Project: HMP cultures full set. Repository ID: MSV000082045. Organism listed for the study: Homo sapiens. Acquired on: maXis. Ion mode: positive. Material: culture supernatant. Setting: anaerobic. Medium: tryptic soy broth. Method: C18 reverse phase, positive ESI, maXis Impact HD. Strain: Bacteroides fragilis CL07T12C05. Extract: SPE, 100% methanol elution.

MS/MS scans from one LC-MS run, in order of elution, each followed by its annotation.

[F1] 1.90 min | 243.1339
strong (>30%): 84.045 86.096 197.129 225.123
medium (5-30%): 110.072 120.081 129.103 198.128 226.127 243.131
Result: Ion C11H19N2O4+, likely [M+H]+ of C11H18N2O4; structure open. Class: Carboxylic acids and derivatives. Confidence 0.95.
Candidates for C11H18N2O4 [M+H]+, with the chance of each: 0.38 CC(C)CC1NC(=O)C(CCC(=O)O)NC1=O | 0.06 Pyroglutamylleucine, CC(C)CC(NC(=O)C1CCC(=O)N1)C(=O)O | 0.06 3-(5-butan-2-yl-3,6-dioxopiperazin-2-yl)propanoic acid, CCC(C)C1NC(=O)C(CCC(=O)O)NC1=O | 0.50 none of these
Peaks: m/z 84.045 C4H6NO+ (loss of C7H13NO3) | m/z 86.096 C5H12N+ (loss of C6H7NO4) | m/z 120.081 C8H10N+ (loss of C3H9NO4) | m/z 129.103 C6H13N2O+ (loss of C5H6O3) | m/z 197.129 C10H17N2O2+ (loss of CH2O2) | m/z 225.123 C11H17N2O3+ (loss of H2O) | m/z 243.131 C11H19N2O4+ (precursor)

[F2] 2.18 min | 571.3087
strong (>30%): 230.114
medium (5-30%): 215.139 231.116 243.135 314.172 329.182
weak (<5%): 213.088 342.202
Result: Ion C25H43N6O9+, likely [M+H]+ of C25H42N6O9; structure open. Class: Polypeptides. Confidence 0.97.
Candidates for C25H42N6O9 [M+H]+, with the chance of each: 0.49 CCC(C)C(NC(=O)C(N)CCC(=O)O)C(=O)NC(C(=O)N1CCCC1C(=O)NC(CC(N)=O)C(=O)O)C(C)C | 0.51 none of these
Peaks: m/z 215.139 C10H19N2O3+ | m/z 230.114 C9H16N3O4+ | m/z 342.202 C16H28N3O5+

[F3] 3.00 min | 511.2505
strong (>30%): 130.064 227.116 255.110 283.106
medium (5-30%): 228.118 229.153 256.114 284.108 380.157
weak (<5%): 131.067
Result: Ion C27H35N4O6+, likely [M+H]+ of C27H34N4O6; structure open. Confidence 0.96.
Peaks: m/z 227.116 C14H15N2O+ | m/z 229.153 C11H21N2O3+ | m/z 283.106 C16H15N2O3+ | m/z 380.157 C21H22N3O4+ (loss of C6H13NO2)

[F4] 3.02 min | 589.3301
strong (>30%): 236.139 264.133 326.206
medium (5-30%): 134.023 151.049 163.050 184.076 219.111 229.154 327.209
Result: Ion C29H45N6O7+, likely [M+H]+ of C29H44N6O7; structure open. Confidence 0.94.
Peaks: m/z 134.023 C7H4NO2+ | m/z 151.049 C7H7N2O2+ | m/z 163.050 C8H7N2O2+ | m/z 184.076 C12H10NO+ | m/z 219.111 C12H15N2O2+ | m/z 229.154 C11H21N2O3+ | m/z 236.139 C12H18N3O2+ | m/z 326.206 C16H28N3O4+

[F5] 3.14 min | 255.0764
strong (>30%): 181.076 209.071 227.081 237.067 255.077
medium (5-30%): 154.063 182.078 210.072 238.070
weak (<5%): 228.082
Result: Ion C14H11N2O3+, likely [M+H]+ of C14H10N2O3; structure open. Confidence 0.96.
Candidates for C14H10N2O3 [M+H]+, with the chance of each: 0.15 9H-Pyrido(3,4-b)indole-3-carboxylic acid, 1-acetyl-, CC(=O)c1nc(C(=O)O)cc2c1[nH]c1ccccc12 | 0.10 O=C(O)c1cc2c([nH]c3ccccc32)c(C=CO)n1 (in silico) | 0.75 none of these
Peaks: m/z 181.076 C12H9N2+ (loss of C2H2O3) | m/z 209.071 C13H9N2O+ (loss of CH2O2) | m/z 227.081 C13H11N2O2+ (loss of CO) | m/z 237.067 C14H9N2O2+ (loss of H2O) | m/z 255.077 C14H11N2O3+ (precursor)

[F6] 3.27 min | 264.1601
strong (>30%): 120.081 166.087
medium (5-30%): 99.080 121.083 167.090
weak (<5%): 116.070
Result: Level 2: Phe-C6:0 | C15H21NO3 | [M+H]+ | CCCCCC(=O)NC(Cc1ccccc1)C(=O)O.
Peaks: m/z 99.080 C6H11O+ (loss of C9H11NO2) | m/z 120.081 C8H10N+ phenylalanine immonium | m/z 166.087 C9H12NO2+ (loss of C6H10O)

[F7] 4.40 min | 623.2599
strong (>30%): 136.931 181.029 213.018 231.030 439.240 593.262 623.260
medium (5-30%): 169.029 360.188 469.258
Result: No confident match or formula.

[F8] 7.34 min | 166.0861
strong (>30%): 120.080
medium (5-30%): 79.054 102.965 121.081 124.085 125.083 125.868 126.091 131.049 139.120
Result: Ion formula C9H12NO2+; adduct and structure open. Confidence 1.00.
Candidates, with the chance of each: 0.25 Cinnamic acid, O=C(O)C=Cc1ccccc1 as [M+NH4]+ | 0.10 Phenylalanine, NC(Cc1ccccc1)C(=O)O as [M+H]+ | 0.65 none of these
Peaks: m/z 79.054 C6H7+ (loss of C3H5NO2) | m/z 120.080 C8H10N+ (loss of CH2O2) | m/z 131.049 C9H7O+ (loss of H2O + NH3)
